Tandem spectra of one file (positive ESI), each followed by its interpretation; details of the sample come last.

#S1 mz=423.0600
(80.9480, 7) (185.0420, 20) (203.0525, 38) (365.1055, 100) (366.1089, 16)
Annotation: Unknown. tR 0.3 min.

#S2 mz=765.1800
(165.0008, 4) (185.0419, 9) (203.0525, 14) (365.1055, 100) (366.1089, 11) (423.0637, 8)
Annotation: No confident match or formula. tR 0.3 min.

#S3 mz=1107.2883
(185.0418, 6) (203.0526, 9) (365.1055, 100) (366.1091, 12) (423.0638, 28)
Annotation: No confident match or formula. tR 0.3 min.

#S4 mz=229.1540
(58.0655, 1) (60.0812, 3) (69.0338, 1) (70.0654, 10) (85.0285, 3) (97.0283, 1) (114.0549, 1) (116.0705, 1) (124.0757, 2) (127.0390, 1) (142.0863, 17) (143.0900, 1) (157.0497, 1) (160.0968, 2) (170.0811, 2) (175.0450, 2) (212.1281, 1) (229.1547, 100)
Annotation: Composition C11H21N2O3+; not identified further. tR 0.3 min.
Peaks:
229.1547 C11H21N2O3+ (precursor)
212.1281 C11H18NO3+ loss of NH3
170.0811 C8H12NO3+ loss of C3H9N
160.0968 C7H14NO3+ loss of C4H7N
142.0863 C7H12NO2+ loss of C4H9NO
127.0390 C6H7O3+ loss of C5H14N2
124.0757 C7H10NO+ loss of C4H11NO2
116.0705 C5H10NO2+ loss of C6H11NO
114.0549 C5H8NO2+ loss of C6H13NO
97.0283 C5H5O2+ loss of C6H16N2O
85.0285 C4H5O2+ loss of C7H16N2O
70.0654 C4H8N+ loss of C7H13NO3
69.0338 C4H5O+ loss of C7H16N2O2
60.0812 C3H10N+ loss of C8H11NO3
58.0655 C3H8N+ loss of C8H13NO3

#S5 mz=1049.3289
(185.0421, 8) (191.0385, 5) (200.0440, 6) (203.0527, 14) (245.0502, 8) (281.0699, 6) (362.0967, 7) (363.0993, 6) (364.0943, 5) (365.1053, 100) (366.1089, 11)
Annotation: Unassigned. tR 0.3 min.

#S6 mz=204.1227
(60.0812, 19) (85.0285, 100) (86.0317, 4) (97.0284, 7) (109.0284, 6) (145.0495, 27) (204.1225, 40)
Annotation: Level 2: Acetylcarnitine | C9H18NO4 | [M]+ | CC(=O)OC(CC(=O)O)C[N+](C)(C)C. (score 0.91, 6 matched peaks). tR 0.3 min.
Peaks:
204.1225 C9H18NO4+ (precursor)
145.0495 C6H9O4+ loss of C3H9N
85.0285 C4H5O2+ acylcarnitine marker
60.0812 C3H10N+ protonated trimethylamine

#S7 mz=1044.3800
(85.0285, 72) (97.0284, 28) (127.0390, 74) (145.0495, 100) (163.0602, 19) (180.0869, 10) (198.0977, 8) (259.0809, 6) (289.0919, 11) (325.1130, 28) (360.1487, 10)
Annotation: Not annotated. tR 0.3 min.

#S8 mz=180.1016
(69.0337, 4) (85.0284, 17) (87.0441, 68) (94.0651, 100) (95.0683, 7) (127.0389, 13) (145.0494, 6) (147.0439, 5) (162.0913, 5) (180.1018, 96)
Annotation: Composition C10H14NO2+; not identified further. tR 0.4 min.
Peaks:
180.1018 C10H14NO2+ (precursor)
162.0913 C10H12NO+ loss of H2O
94.0651 C6H8N+ loss of C4H6O2
87.0441 C4H7O2+ loss of C6H7N
85.0284 C4H5O2+ loss of C6H9N
69.0337 C4H5O+ loss of C6H9NO

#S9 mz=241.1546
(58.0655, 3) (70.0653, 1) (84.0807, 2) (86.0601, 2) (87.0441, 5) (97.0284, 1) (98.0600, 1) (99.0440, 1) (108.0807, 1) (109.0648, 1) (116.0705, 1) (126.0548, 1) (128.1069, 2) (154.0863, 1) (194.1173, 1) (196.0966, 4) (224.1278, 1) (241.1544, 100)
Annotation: Composition C12H21N2O3+; not identified further. tR 0.4 min.
Peaks:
241.1544 C12H21N2O3+ (precursor)
224.1278 C12H18NO3+ loss of NH3
196.0966 C10H14NO3+ loss of C2H7N
194.1173 C11H16NO2+ loss of CH5NO
154.0863 C8H12NO2+ loss of C4H9NO
128.1069 C7H14NO+ loss of C5H7NO2
126.0548 C6H8NO2+ loss of C6H13NO
116.0705 C5H10NO2+ loss of C7H11NO
109.0648 C7H9O+ loss of C5H12N2O2
108.0807 C7H10N+ loss of C5H11NO3
99.0440 C5H7O2+ loss of C7H14N2O
98.0600 C5H8NO+ loss of C7H13NO2
97.0284 C5H5O2+ loss of C7H16N2O
87.0441 C4H7O2+ loss of C8H14N2O
86.0601 C4H8NO+ loss of C8H13NO2
84.0807 C5H10N+ loss of C7H11NO3
70.0653 C4H8N+ loss of C8H13NO3
58.0655 C3H8N+ loss of C9H13NO3

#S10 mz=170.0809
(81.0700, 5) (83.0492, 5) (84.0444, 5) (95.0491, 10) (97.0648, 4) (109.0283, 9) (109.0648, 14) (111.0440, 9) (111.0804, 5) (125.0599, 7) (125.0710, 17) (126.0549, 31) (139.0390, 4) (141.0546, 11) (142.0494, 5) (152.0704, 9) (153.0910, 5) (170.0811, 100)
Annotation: Composition C8H12NO3+; not identified further. tR 0.4 min.
Peaks:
170.0811 C8H12NO3+ (precursor)
152.0704 C8H10NO2+ loss of H2O
142.0494 C6H8NO3+ loss of C2H4
141.0546 C7H9O3+ loss of CH3N
139.0390 C7H7O3+ loss of CH5N
126.0549 C6H8NO2+ loss of C2H4O
125.0599 C7H9O2+ loss of CH3NO
111.0804 C7H11O+ loss of CHNO2
111.0440 C6H7O2+ loss of C2H5NO
109.0648 C7H9O+ loss of CH3NO2
109.0283 C6H5O2+ loss of C2H7NO
97.0648 C6H9O+ loss of C2H3NO2
95.0491 C6H7O+ loss of C2H5NO2
84.0444 C4H6NO+ loss of C4H6O2
83.0492 C5H7O+ loss of C3H5NO2
81.0700 C6H9+ loss of C2H3NO3
Ranked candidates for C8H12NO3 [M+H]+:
1-(2-hydroxyethyl)-2-methylpyridin-1-ium-3,4-diol, Cc1c(O)c(O)cc[n+]1CCO (0.10)
none of these (0.90)

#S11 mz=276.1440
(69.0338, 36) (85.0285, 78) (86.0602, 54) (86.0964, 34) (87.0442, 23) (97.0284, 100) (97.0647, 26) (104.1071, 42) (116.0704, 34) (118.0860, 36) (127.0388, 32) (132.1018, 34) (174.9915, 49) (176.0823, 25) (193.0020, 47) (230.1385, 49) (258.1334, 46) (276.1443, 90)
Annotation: Composition C12H22NO6+; not identified further. tR 0.4 min.
Peaks:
276.1443 C12H22NO6+ (precursor)
258.1334 C12H20NO5+ loss of H2O
230.1385 C11H20NO4+ loss of CH2O2
132.1018 C6H14NO2+ loss of C6H8O4
127.0388 C6H7O3+ loss of C6H15NO3
118.0860 C5H12NO2+ loss of C7H10O4
116.0704 C5H10NO2+ loss of C7H12O4
104.1071 C5H14NO+ loss of C7H8O5
97.0647 C6H9O+ loss of C6H13NO5
97.0284 C5H5O2+ loss of C7H17NO4
87.0442 C4H7O2+ loss of C8H15NO4
86.0964 C5H12N+ loss of C7H10O6
86.0602 C4H8NO+ loss of C8H14O5
85.0285 C4H5O2+ loss of C8H17NO4
69.0338 C4H5O+

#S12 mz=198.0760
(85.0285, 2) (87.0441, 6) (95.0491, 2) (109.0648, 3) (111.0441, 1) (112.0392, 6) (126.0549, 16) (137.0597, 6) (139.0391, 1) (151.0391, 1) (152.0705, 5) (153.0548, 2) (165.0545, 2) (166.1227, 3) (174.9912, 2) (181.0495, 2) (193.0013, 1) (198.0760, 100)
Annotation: C9H12NO4+; most likely C9H11NO4 as [M+H]+. No structure assigned. tR 0.4 min.
Peaks:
198.0760 C9H12NO4+ (precursor)
181.0495 C9H9O4+ loss of NH3
153.0548 C8H9O3+ loss of CH3NO
152.0705 C8H10NO2+ loss of CH2O2
151.0391 C8H7O3+ loss of CH5NO
139.0391 C7H7O3+ loss of C2H5NO
137.0597 C8H9O2+ loss of CH3NO2
126.0549 C6H8NO2+ loss of C3H4O2
112.0392 C5H6NO2+ loss of C4H6O2
111.0441 C6H7O2+ loss of C3H5NO2
109.0648 C7H9O+ loss of C2H3NO3
95.0491 C6H7O+ loss of C3H5NO3
87.0441 C4H7O2+ loss of C5H5NO2
85.0285 C4H5O2+ loss of C5H7NO2

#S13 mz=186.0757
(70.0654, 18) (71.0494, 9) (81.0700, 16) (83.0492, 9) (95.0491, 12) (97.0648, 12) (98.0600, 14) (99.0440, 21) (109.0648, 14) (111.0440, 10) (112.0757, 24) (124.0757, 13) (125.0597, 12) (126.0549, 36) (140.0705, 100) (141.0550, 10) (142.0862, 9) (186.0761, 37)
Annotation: Composition C8H12NO4+; not identified further. tR 0.4 min.
Peaks:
186.0761 C8H12NO4+ (precursor)
142.0862 C7H12NO2+ loss of CO2
141.0550 C7H9O3+ loss of CH3NO
140.0705 C7H10NO2+ loss of CH2O2
126.0549 C6H8NO2+ loss of C2H4O2
125.0597 C7H9O2+ loss of CH3NO2
124.0757 C7H10NO+ loss of CH2O3
112.0757 C6H10NO+ loss of C2H2O3
111.0440 C6H7O2+ loss of C2H5NO2
109.0648 C7H9O+ loss of CH3NO3
99.0440 C5H7O2+ loss of C3H5NO2
98.0600 C5H8NO+ loss of C3H4O3
97.0648 C6H9O+ loss of C2H3NO3
95.0491 C6H7O+ loss of C2H5NO3
83.0492 C5H7O+ loss of C3H5NO3
81.0700 C6H9+ loss of C2H3NO4
71.0494 C4H7O+ loss of C4H5NO3
70.0654 C4H8N+ loss of C4H4O4

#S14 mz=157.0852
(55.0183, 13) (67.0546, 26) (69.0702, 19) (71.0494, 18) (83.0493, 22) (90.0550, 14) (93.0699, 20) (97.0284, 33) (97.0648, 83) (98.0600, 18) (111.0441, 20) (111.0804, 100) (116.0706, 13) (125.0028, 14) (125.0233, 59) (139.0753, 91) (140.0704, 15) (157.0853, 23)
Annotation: Precursor ion composition C8H13O3+; no structure assigned. tR 0.4 min.
Peaks:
157.0853 C8H13O3+ (precursor)
139.0753 C8H11O2+ loss of H2O
111.0804 C7H11O+ loss of CH2O2
111.0441 C6H7O2+ loss of C2H6O
97.0648 C6H9O+ loss of C2H4O2
97.0284 C5H5O2+ loss of C3H8O
93.0699 C7H9+ loss of CH2O2 + H2O
83.0493 C5H7O+ loss of C3H6O2
71.0494 C4H7O+ loss of C4H6O2
69.0702 C5H9+ loss of C3H4O3
67.0546 C5H7+ loss of C3H6O3
55.0183 C3H3O+ loss of C5H10O2

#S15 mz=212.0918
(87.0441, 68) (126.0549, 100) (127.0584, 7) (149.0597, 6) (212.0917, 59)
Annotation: Composition C10H14NO4+; not identified further. tR 0.4 min.
Peaks:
212.0917 C10H14NO4+ (precursor)
149.0597 C9H9O2+ loss of CH5NO2
126.0549 C6H8NO2+ loss of C4H6O2
87.0441 C4H7O2+ loss of C6H7NO2
Ranked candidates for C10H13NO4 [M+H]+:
4-(3-hydroxy-2-methyl-4-oxo-1-pyridinyl)butanoic acid, Cc1c(O)c(=O)ccn1CCCC(=O)O (0.27)
none of these (0.73)

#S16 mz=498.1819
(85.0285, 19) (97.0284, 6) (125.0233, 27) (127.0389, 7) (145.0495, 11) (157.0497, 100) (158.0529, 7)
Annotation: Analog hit: Orcinol gentiobioside | Cc1cc(O)cc(OC2OC(COC3OC(CO)C(O)C(O)C3O)C(O)C(O)C2O)c1 | [M+NH4]+ | delta +31.9898 | +O2. (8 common, 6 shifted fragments) So [M+NH4]+ of C19H28O14. Treat the relationship as a lead only. tR 0.4 min.
Peaks:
157.0497 C7H9O4+
145.0495 C6H9O4+
127.0389 C6H7O3+
97.0284 C5H5O2+
85.0285 C4H5O2+

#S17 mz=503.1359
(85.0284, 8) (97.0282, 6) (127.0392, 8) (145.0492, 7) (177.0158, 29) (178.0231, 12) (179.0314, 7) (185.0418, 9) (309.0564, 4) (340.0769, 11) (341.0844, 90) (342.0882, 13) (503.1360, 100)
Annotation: C19H28NaO14+; most likely C19H28O14 as [M+Na]+. No structure assigned. Class: Organooxygen compounds. tR 0.4 min.
Peaks:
503.1360 C19H28NaO14+ (precursor)
341.0844 C13H18NaO9+ loss of C6H10O5
309.0564 C12H14NaO8+ loss of C7H14O6
185.0418 C6H10NaO5+
179.0314 C7H8NaO4+
177.0158 C7H6NaO4+
145.0492 C6H9O4+
127.0392 C6H7O3+
97.0282 C5H5O2+
85.0284 C4H5O2+
Ranked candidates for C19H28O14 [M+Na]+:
COc1cc(O)cc(OC2OC(CO)C(O)C(O)C2O)c1OC1OC(CO)C(O)C(O)C1O (in silico) (0.11)
COc1c(OC2OC(CO)C(O)C(O)C2O)ccc(OC2OC(CO)C(O)C(O)C2O)c1O (in silico) (0.04)
COc1cc(OC2OC(CO)C(O)C(O)C2O)cc(O)c1OC1OC(CO)C(O)C(O)C1O (in silico) (0.04)
none of these (0.81)

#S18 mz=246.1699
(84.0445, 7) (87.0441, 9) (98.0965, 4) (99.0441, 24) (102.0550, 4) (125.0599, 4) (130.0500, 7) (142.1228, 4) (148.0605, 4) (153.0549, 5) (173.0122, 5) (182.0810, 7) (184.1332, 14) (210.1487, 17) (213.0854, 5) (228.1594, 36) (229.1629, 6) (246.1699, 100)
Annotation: Composition C12H24NO4+; not identified further. tR 0.4 min.
Peaks:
246.1699 C12H24NO4+ (precursor)
228.1594 C12H22NO3+ loss of H2O
210.1487 C12H20NO2+ loss of 2 H2O
184.1332 C10H18NO2+ loss of C2H6O2
148.0605 C5H10NO4+ loss of C7H14
142.1228 C8H16NO+ loss of C4H8O3
130.0500 C5H8NO3+ loss of C7H16O
125.0599 C7H9O2+ loss of C5H15NO2
102.0550 C4H8NO2+ loss of C8H16O2
99.0441 C5H7O2+ loss of C7H17NO2
98.0965 C6H12N+ loss of C6H12O4
87.0441 C4H7O2+ loss of C8H17NO2
84.0445 C4H6NO+ loss of C8H18O3

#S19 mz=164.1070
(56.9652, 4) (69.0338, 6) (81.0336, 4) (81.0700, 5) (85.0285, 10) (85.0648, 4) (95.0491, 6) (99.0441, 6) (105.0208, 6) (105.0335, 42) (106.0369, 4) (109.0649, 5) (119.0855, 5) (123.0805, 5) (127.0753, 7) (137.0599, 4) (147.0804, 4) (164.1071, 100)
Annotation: Composition C10H14NO+; not identified further. tR 0.4 min.
Peaks:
164.1071 C10H14NO+ (precursor)
147.0804 C10H11O+ loss of NH3
119.0855 C9H11+ loss of CH3NO
109.0649 C7H9O+ loss of C3H5N
105.0335 C7H5O+ loss of C3H9N
95.0491 C6H7O+ loss of C4H7N
85.0648 C5H9O+ loss of C5H5N
81.0700 C6H9+ loss of C4H5NO
81.0336 C5H5O+ loss of C5H9N
69.0338 C4H5O+ loss of C6H9N

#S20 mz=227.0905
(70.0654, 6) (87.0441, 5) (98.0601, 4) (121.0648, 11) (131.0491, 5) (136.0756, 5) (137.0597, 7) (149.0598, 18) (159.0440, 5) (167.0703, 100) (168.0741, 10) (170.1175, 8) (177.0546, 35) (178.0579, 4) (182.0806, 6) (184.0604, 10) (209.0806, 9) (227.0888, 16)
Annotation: C11H15O5+; most likely C11H14O5 as [M+H]+. No structure assigned. tR 0.4 min.
Peaks:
227.0888 C11H15O5+ (precursor)
209.0806 C11H13O4+ loss of H2O
177.0546 C10H9O3+ loss of CH6O2
167.0703 C9H11O3+ loss of C2H4O2
159.0440 C10H7O2+ loss of CH8O3
149.0598 C9H9O2+ loss of C2H6O3
137.0597 C8H9O2+ loss of C3H6O3
131.0491 C9H7O+ loss of C2H8O4
121.0648 C8H9O+ loss of C3H6O4
87.0441 C4H7O2+ loss of C7H8O3

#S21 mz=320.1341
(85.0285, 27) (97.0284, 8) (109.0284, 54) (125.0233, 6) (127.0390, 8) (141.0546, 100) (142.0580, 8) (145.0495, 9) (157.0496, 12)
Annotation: C13H22NO8+; most likely C13H18O8 as [M+NH4]+. No structure assigned. Class: Organooxygen compounds. tR 0.5 min.
Peaks:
157.0496 C7H9O4+ loss of C6H13NO4
145.0495 C6H9O4+ loss of C7H13NO4
141.0546 C7H9O3+ loss of C6H13NO5
127.0390 C6H7O3+ loss of C7H15NO5
125.0233 C6H5O3+ loss of C7H17NO5
109.0284 C6H5O2+
97.0284 C5H5O2+
85.0285 C4H5O2+
Ranked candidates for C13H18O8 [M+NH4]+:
Methoxybenzenediol + O-Hex, COc1cc(O)ccc1OC1OC(CO)C(O)C(O)C1O (0.26)
COc1cc(O)cc(OC2OC(CO)C(O)C(O)C2O)c1 (0.13)
Tachioside, COc1cc(OC2OC(CO)C(O)C(O)C2O)ccc1O (0.12)
COc1ccc(O)c(OC2OC(CO)C(O)C(O)C2O)c1 (0.07)
COc1c(O)cccc1OC1OC(CO)C(O)C(O)C1O (0.06)
none of these (0.36)

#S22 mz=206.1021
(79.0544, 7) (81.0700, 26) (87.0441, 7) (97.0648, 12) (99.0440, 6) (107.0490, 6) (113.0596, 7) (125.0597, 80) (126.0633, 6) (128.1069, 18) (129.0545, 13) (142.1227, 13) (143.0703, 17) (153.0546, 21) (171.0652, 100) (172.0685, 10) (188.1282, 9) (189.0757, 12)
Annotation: C8H16NO5+; most likely C8H12O5 as [M+NH4]+. No structure assigned. tR 0.5 min.
Peaks:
189.0757 C8H13O5+ loss of NH3
171.0652 C8H11O4+ loss of H2O + NH3
153.0546 C8H9O3+ loss of 2 H2O + NH3
143.0703 C7H11O3+ loss of CH5NO2
129.0545 C6H9O3+ loss of C2H7NO2
125.0597 C7H9O2+ loss of CH7NO3
113.0596 C6H9O2+ loss of C2H7NO3
107.0490 C7H7O+ loss of CH9NO4
99.0440 C5H7O2+ loss of C3H9NO3
97.0648 C6H9O+ loss of C2H7NO4
87.0441 C4H7O2+ loss of C4H9NO3
81.0700 C6H9+ loss of C2H7NO5
79.0544 C6H7+ loss of C2H9NO5

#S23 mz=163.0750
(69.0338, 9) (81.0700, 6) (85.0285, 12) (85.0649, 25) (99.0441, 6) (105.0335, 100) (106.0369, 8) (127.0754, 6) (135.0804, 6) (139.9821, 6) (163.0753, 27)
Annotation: Composition C10H11O2+; not identified further. tR 0.5 min.
Peaks:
163.0753 C10H11O2+ (precursor)
105.0335 C7H5O+ loss of C3H6O
99.0441 C5H7O2+ loss of C5H4
85.0285 C4H5O2+ loss of C6H6
81.0700 C6H9+ loss of C4H2O2
69.0338 C4H5O+ loss of C6H6O
Ranked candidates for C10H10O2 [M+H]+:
Benzoylacetone, CC(=O)CC(=O)c1ccccc1 (0.30)
Allyl benzoate, C=CCOC(=O)c1ccccc1 (0.12)
none of these (0.58)

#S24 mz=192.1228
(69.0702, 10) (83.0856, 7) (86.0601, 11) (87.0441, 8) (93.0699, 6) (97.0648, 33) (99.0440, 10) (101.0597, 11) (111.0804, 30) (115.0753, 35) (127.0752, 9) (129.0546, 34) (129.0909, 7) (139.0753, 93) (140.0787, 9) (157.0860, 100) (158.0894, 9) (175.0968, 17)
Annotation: C8H18NO4+; most likely C8H14O4 as [M+NH4]+. No structure assigned. tR 0.5 min.
Peaks:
175.0968 C8H15O4+ loss of NH3
157.0860 C8H13O3+ loss of H2O + NH3
139.0753 C8H11O2+ loss of 2 H2O + NH3
129.0909 C7H13O2+ loss of CH5NO2
129.0546 C6H9O3+ loss of C2H9NO
127.0752 C7H11O2+ loss of CH7NO2
115.0753 C6H11O2+ loss of C2H7NO2
111.0804 C7H11O+ loss of CH7NO3
101.0597 C5H9O2+ loss of C3H9NO2
99.0440 C5H7O2+ loss of C3H11NO2
97.0648 C6H9O+ loss of C2H9NO3
93.0699 C7H9+ loss of CH9NO4
87.0441 C4H7O2+ loss of C4H11NO2
83.0856 C6H11+ loss of C2H7NO4
69.0702 C5H9+ loss of C3H9NO4

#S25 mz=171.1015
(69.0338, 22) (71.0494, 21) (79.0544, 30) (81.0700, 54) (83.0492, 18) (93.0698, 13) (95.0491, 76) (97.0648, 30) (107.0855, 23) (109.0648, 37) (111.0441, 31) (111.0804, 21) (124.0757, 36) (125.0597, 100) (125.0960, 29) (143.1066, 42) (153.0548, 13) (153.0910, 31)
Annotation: Composition C9H15O3+; not identified further. tR 0.5 min.
Peaks:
143.1066 C8H15O2+ loss of CO
125.0597 C7H9O2+ loss of C2H6O
111.0804 C7H11O+ loss of C2H4O2
111.0441 C6H7O2+ loss of C3H8O
109.0648 C7H9O+ loss of C2H6O2
107.0855 C8H11+ loss of CH2O2 + H2O
97.0648 C6H9O+ loss of C3H6O2
95.0491 C6H7O+ loss of C3H8O2
93.0698 C7H9+ loss of C2H6O3
83.0492 C5H7O+ loss of C4H8O2
81.0700 C6H9+ loss of C3H6O3
79.0544 C6H7+ loss of C3H8O3
71.0494 C4H7O+ loss of C5H8O2
69.0338 C4H5O+ loss of C5H10O2

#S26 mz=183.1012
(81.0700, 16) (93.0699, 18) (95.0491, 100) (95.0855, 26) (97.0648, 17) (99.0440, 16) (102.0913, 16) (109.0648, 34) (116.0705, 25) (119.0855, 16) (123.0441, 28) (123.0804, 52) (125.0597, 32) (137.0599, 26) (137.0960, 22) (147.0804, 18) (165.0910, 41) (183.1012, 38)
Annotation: Composition C10H15O3+; not identified further. tR 0.5 min.
Peaks:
183.1012 C10H15O3+ (precursor)
165.0910 C10H13O2+ loss of H2O
147.0804 C10H11O+ loss of 2 H2O
137.0599 C8H9O2+ loss of C2H6O
125.0597 C7H9O2+ loss of C3H6O
123.0441 C7H7O2+ loss of C3H8O
119.0855 C9H11+ loss of CH2O2 + H2O
109.0648 C7H9O+ loss of C3H6O2
99.0440 C5H7O2+ loss of C5H8O
97.0648 C6H9O+ loss of C4H6O2
95.0855 C7H11+ loss of C3H4O3
95.0491 C6H7O+ loss of C4H8O2
93.0699 C7H9+ loss of C3H6O3
81.0700 C6H9+ loss of C4H6O3

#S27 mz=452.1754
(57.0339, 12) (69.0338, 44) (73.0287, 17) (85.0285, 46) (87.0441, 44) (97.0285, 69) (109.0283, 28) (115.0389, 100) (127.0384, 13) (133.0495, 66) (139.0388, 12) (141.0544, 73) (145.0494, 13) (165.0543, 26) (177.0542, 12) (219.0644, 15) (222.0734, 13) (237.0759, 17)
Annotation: Composition C18H30NO12+; not identified further. tR 0.5 min.
Peaks:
237.0759 C12H13O5+
219.0644 C12H11O4+
177.0542 C10H9O3+
165.0543 C9H9O3+
145.0494 C6H9O4+
141.0544 C7H9O3+
139.0388 C7H7O3+
133.0495 C5H9O4+
127.0384 C6H7O3+
115.0389 C5H7O3+
109.0283 C6H5O2+
97.0285 C5H5O2+
87.0441 C4H7O2+
85.0285 C4H5O2+
73.0287 C3H5O2+
69.0338 C4H5O+
57.0339 C3H5O+

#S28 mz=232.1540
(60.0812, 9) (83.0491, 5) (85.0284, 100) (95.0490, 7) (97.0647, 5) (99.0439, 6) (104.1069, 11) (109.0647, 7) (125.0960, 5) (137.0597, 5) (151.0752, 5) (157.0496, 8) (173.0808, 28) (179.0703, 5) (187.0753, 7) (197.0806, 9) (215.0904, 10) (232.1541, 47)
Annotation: Fragments are those of a acylcarnitine. Mass fits CAR 4:0, C11H21NO4, as [M+H]+. tR 0.6 min.
Peaks:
232.1541 C11H22NO4+ (precursor)
173.0808 C8H13O4+ loss of C3H9N
151.0752 C9H11O2+ loss of C2H11NO2
137.0597 C8H9O2+ loss of C3H13NO2
109.0647 C7H9O+ loss of C4H13NO3
104.1069 C5H14NO+ loss of C6H8O3
99.0439 C5H7O2+ loss of C6H15NO2
97.0647 C6H9O+ loss of C5H13NO3
95.0490 C6H7O+ loss of C5H15NO3
85.0284 C4H5O2+ loss of C7H17NO2
83.0491 C5H7O+ loss of C6H15NO3
60.0812 C3H10N+ loss of C8H12O4

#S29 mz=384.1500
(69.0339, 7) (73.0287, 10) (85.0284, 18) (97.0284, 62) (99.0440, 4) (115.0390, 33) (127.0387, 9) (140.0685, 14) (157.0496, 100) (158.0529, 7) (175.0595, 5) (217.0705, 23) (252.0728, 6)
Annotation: C14H26NO11+; most likely C14H22O11 as [M+NH4]+. No structure assigned. tR 0.6 min.
Peaks:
252.0728 C8H14NO8+ loss of C6H12O3
217.0705 C9H13O6+ loss of C5H13NO5
175.0595 C7H11O5+
157.0496 C7H9O4+
127.0387 C6H7O3+
115.0390 C5H7O3+
99.0440 C5H7O2+
97.0284 C5H5O2+
85.0284 C4H5O2+
73.0287 C3H5O2+
69.0339 C4H5O+

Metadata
Species: Homo sapiens
Acquired on: Q Exactive
Extract: ethanol-water (9:1)
Method: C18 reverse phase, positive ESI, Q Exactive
Time: day 3
Material: oral cavity swab
